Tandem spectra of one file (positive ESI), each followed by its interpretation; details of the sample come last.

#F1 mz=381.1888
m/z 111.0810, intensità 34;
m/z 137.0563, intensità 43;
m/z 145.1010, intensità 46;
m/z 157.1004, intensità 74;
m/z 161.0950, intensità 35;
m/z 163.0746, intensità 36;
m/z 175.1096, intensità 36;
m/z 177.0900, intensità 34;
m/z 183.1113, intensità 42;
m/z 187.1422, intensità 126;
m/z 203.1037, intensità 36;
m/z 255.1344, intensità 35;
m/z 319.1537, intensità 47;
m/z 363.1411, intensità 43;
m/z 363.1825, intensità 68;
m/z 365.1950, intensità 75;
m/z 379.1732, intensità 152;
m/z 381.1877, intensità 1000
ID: Best formula C17H20N10O as [M+H]+; not identified further. Elutes at 3.0 min.
Peak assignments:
  m/z 111.0810 C7H11O+
  m/z 163.0746 C8H9N3O+•
  m/z 175.1096 C10H13N3+•
  m/z 177.0900 C9H11N3O+•
  m/z 183.1113 C7H13N5O+•
  m/z 203.1037 C9H11N6+ loss of C8H10N4O
  m/z 255.1344 C13H15N6+ loss of C4H6N4O
  m/z 381.1877 C17H21N10O+ precursor

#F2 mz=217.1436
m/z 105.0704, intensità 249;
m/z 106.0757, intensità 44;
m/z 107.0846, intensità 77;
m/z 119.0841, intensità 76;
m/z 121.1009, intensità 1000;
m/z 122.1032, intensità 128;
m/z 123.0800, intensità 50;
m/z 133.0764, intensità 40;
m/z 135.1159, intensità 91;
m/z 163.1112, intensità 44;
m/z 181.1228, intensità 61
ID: Ion C11H21O4+, likely [M+H]+ of C11H20O4; structure open. Elutes at 2.6 min.
Peak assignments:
  m/z 105.0704 C8H9+ loss of C3H12O4
  m/z 107.0846 C8H11+ loss of C3H10O4
  m/z 123.0800 C8H11O+ loss of C3H10O3
  m/z 135.1159 C10H15+ loss of CH6O4
  m/z 163.1112 C11H15O+ loss of 3 H2O
  m/z 181.1228 C11H17O2+ loss of 2 H2O

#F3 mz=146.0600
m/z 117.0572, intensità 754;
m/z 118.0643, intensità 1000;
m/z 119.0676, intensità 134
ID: Ion formula C9H8NO+; adduct and structure open. Elutes at 3.1 min.
Peak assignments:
  m/z 117.0572 C8H7N+•
  m/z 118.0643 C8H8N+ loss of CO

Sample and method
Sample origin: Atta texana
MS platform: maXis
Sample: material: fungus garden; extract: dichloromethane-methanol (2:1); method: C18 reversed phase LC, maXis Q-TOF, ESI positive; setting: fungus garden layer D
Dataset: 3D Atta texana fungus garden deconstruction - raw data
